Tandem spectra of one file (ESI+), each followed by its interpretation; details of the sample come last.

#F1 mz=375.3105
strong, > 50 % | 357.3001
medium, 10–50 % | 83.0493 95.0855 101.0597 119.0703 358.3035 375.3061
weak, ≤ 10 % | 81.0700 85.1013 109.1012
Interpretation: C21H43O5+; most likely C21H42O5 as [M+H]+. No structure assigned. Estimated probability 0.99. Retention time: 7.0 min.
Peak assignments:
  81.0700 C6H9+
  83.0493 C5H7O+
  85.1013 C6H13+
  95.0855 C7H11+
  101.0597 C5H9O2+
  109.1012 C8H13+
  119.0703 C5H11O3+
  357.3001 C21H41O4+ (H2O lost)
  375.3061 precursor

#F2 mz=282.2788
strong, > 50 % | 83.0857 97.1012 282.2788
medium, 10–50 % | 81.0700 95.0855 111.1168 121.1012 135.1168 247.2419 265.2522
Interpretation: Ion formula C18H36NO+; adduct and structure open. Estimated probability 1.00. Retention time: 7.4 min.
Peak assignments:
  81.0700 C6H9+
  83.0857 C6H11+
  95.0855 C7H11+
  97.1012 C7H13+
  111.1168 C8H15+
  135.1168 C10H15+
  247.2419 C18H31+ (H2O + NH3 lost)
  265.2522 C18H33O+ (NH3 lost)
  282.2788 precursor

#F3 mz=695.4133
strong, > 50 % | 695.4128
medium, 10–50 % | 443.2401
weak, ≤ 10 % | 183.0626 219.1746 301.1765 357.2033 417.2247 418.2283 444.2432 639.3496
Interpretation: C39H60NaO9+; most likely C39H60O9 as [M+Na]+. No structure assigned. Estimated probability 0.95. Retention time: 6.9 min.
Peak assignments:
  183.0626 C7H12NaO4+
  219.1746 C15H23O+
  301.1765 C17H26NaO3+
  357.2033 C20H30NaO4+
  417.2247 C22H34NaO6+
  443.2401 C24H36NaO6+
  639.3496 C35H52NaO9+ (C4H8 lost)
  695.4128 precursor

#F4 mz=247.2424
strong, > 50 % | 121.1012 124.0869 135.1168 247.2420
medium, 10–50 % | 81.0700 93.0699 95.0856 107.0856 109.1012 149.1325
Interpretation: Ion formula C18H31+; adduct and structure open. May be an in-source fragment. Estimated probability 1.00. Retention time: 7.3 min.
Peak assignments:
  81.0700 C6H9+
  93.0699 C7H9+
  95.0856 C7H11+
  107.0856 C8H11+
  109.1012 C8H13+
  135.1168 C10H15+
  149.1325 C11H17+ (C7H14 lost)
  247.2420 precursor

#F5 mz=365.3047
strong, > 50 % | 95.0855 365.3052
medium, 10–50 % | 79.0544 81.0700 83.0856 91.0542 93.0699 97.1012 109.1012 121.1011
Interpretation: Ion formula C23H41O3+; adduct and structure open. Estimated probability 1.00. Retention time: 7.5 min.
Peak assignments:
  79.0544 C6H7+
  81.0700 C6H9+
  83.0856 C6H11+
  91.0542 C7H7+
  93.0699 C7H9+
  95.0855 C7H11+
  97.1012 C7H13+
  109.1012 C8H13+
  365.3052 precursor

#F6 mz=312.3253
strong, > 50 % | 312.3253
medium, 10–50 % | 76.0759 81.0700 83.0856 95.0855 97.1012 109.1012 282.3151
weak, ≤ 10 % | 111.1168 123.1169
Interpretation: Ion formula probably C20H42NO+. Estimated probability 0.88. Retention time: 6.9 min.
Peak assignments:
  76.0759 C3H10NO+
  81.0700 C6H9+
  83.0856 C6H11+
  95.0855 C7H11+
  97.1012 C7H13+
  109.1012 C8H13+
  111.1168 C8H15+
  282.3151 C19H40N+ (CH2O lost)
  312.3253 precursor

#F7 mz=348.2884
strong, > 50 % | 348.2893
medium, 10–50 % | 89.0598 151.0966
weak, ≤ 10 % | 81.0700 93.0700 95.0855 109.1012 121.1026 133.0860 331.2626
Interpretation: Ion formula C20H39NNaO2+; adduct and structure open. This ion alone may not settle the call. Estimated probability 0.93. Retention time: 7.0 min.
Peak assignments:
  81.0700 C6H9+
  93.0700 C7H9+
  95.0855 C7H11+
  109.1012 C8H13+
  348.2893 precursor

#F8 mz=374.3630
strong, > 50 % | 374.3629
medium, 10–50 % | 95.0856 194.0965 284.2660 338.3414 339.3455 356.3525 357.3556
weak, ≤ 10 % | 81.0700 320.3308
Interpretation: C22H48NO3+; most likely C22H47NO3 as [M+H]+. No structure assigned. Estimated probability 0.85. Retention time: 7.3 min.
Peak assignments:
  81.0700 C6H9+
  95.0856 C7H11+
  320.3308 C22H42N+ (3 H2O lost)
  338.3414 C22H44NO+ (2 H2O lost)
  356.3525 C22H46NO2+ (H2O lost)
  374.3629 precursor

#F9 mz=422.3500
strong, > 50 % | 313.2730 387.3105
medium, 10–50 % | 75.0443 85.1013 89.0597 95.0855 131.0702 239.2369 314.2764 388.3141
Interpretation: C22H48NO6+; most likely C22H44O6 as [M+NH4]+. No structure assigned. Estimated probability 0.97. Retention time: 6.9 min.
Peak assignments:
  75.0443 C3H7O2+
  85.1013 C6H13+
  95.0855 C7H11+
  131.0702 C6H11O3+
  313.2730 C19H37O3+
  387.3105 C22H43O5+ (H2O + NH3 lost)
Candidates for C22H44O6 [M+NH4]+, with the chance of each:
  [3-(2,3-dihydroxypropoxy)-2-hydroxypropyl] hexadecanoate, CCCCCCCCCCCCCCCC(=O)OCC(O)COCC(O)CO: 44%
  CC(C)CCCCCCCCCCCCC(=O)OCC(O)COCC(O)CO: 5%
  [2-(2,3-dihydroxypropoxy)-3-hydroxypropyl] hexadecanoate, CCCCCCCCCCCCCCCC(=O)OCC(CO)OCC(O)CO: 4%
  CCCCCCCCCCCCCCCC(=O)OC(CO)COCC(O)CO (in silico): 3%
  none of these: 44%

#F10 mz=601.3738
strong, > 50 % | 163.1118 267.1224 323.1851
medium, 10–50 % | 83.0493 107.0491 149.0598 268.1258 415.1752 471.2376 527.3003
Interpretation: Ion formula probably C35H53O8+. Estimated probability 0.63. Retention time: 7.4 min.
Peak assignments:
  83.0493 C5H7O+
  107.0491 C7H7O+
  149.0598 C9H9O2+
  163.1118 C11H15O+
  267.1224 C14H19O5+
  323.1851 C18H27O5+
  415.1752 C23H27O7+
  471.2376 C27H35O7+
  527.3003 C31H43O7+ (C4H10O lost)
Candidates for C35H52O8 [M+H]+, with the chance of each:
  CC(C)(C)c1cc(CCC(=O)OCC(CO)(CO)COC(=O)CCc2cc(C(C)(C)C)c(O)c(C(C)(C)C)c2)ccc1O (in silico): 16%
  none of these: 84%

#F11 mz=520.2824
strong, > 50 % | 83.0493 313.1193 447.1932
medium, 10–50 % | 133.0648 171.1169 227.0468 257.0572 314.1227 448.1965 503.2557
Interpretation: C25H43N3NaO5S+ fits the precursor and fragments; [M+Na]+ of C25H43N3O5S. Structure not assigned. Retention time: 7.2 min.
Peak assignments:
  83.0493 C5H7O+
  133.0648 C9H9O+
  171.1169 C13H15+
  313.1193 C12H22N2NaO4S+
  447.1932 C21H32N2NaO5S+ (C4H11N lost)
  503.2557 C25H40N2NaO5S+ (NH3 lost)

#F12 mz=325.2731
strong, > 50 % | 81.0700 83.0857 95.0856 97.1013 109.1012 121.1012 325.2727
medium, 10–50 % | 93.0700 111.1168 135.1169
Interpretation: Ion formula C20H37O3+; adduct and structure open. Estimated probability 0.96. Retention time: 7.2 min.
Peak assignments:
  81.0700 C6H9+
  83.0857 C6H11+
  93.0700 C7H9+
  95.0856 C7H11+
  97.1013 C7H13+
  109.1012 C8H13+
  111.1168 C8H15+
  135.1169 C10H15+
  325.2727 precursor

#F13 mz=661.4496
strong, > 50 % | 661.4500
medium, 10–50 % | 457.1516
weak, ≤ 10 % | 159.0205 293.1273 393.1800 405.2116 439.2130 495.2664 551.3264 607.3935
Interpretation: No confident match or formula. Retention time: 7.2 min.

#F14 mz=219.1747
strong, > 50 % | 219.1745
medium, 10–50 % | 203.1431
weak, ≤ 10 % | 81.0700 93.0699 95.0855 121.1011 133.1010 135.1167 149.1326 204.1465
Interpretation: C15H23O+; most likely C15H22O as [M+H]+. No structure assigned. Estimated probability 0.91. Retention time: 7.2 min.
Peak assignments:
  81.0700 C6H9+
  93.0699 C7H9+
  95.0855 C7H11+
  133.1010 C10H13+ (C5H10O lost)
  135.1167 C10H15+ (C5H8O lost)
  149.1326 C11H17+ (C4H6O lost)
  203.1431 C14H19O+ (CH4 lost)
  219.1745 precursor
Candidates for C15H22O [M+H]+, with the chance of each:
  3,5-Di-tert-butylbenzaldehyde, CC(C)(C)c1cc(C=O)cc(C(C)(C)C)c1: 16%
  none of these: 84%

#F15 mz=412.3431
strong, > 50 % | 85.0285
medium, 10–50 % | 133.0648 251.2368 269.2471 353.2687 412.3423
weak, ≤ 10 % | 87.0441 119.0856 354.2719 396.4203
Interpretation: Level 3: CAR 17:1 | C24H45NO4 | [M+H]+. Retention time: 7.0 min.
Peak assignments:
  85.0285 C4H5O2+
  87.0441 C4H7O2+
  119.0856 C9H11+
  133.0648 C9H9O+
  251.2368 C17H31O+
  269.2471 C17H33O2+
  353.2687 C21H37O4+ (C3H9N lost)
  412.3423 precursor

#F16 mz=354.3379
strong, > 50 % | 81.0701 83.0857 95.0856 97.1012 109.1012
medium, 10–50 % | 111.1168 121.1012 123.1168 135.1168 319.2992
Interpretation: Ion formula C22H44NO2+; adduct and structure open. Estimated probability 0.96. Retention time: 7.4 min.
Peak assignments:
  81.0701 C6H9+
  83.0857 C6H11+
  95.0856 C7H11+
  97.1012 C7H13+
  109.1012 C8H13+
  111.1168 C8H15+
  135.1168 C10H15+
  319.2992 C22H39O+ (H2O + NH3 lost)

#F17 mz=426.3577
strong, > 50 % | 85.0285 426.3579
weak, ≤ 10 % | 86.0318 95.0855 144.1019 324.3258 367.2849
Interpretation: Ion formula C25H48NO4+; adduct and structure open. Estimated probability 1.00. Retention time: 7.2 min.
Peak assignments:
  85.0285 C4H5O2+
  324.3258 C21H42NO+
  426.3579 precursor

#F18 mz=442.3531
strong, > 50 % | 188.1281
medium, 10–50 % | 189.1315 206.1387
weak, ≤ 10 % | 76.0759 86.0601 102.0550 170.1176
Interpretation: C25H48NO5+; most likely C25H47NO5 as [M+H]+. No structure assigned. Estimated probability 0.96. Retention time: 7.2 min.
Peak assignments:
  76.0759 C3H10NO+
  86.0601 C4H8NO+
  188.1281 C9H18NO3+
  206.1387 C9H20NO4+

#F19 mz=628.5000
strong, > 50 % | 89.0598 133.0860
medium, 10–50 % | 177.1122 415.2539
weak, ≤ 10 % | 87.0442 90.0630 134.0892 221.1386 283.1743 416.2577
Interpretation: C32H70NO10+; most likely C32H66O10 as [M+NH4]+. No structure assigned. Estimated probability 0.92. Retention time: 7.2 min.
Peak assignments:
  87.0442 C4H7O2+
  89.0598 C4H9O2+
  133.0860 C6H13O3+
  177.1122 C8H17O4+
  415.2539 C18H39O10+
Candidates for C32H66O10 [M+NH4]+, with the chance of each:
  CCCCCCCCCCCCCCOCCOCCOCCOCCOCCOCCOCCOCCOCCO: 50%
  none of these: 50%

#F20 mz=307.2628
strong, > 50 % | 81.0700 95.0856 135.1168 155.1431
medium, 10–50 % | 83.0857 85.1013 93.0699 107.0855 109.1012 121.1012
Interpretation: Tentative: FA 20:3 (C20H34O2, [M+H]+). Retention time: 7.1 min.
Peak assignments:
  81.0700 C6H9+
  83.0857 C6H11+
  93.0699 C7H9+
  95.0856 C7H11+
  107.0855 C8H11+
  109.1012 C8H13+
  135.1168 C10H15+

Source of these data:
Organisms in the study include: Homo sapiens, Propionibacterium acnes
Acquired on: Q Exactive
Preparation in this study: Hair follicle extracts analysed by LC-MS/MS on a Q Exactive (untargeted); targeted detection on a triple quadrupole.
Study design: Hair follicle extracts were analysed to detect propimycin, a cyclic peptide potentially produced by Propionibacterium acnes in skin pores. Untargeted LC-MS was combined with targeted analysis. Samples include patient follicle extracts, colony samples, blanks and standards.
Data set: hair follicles propimycin detection
Repository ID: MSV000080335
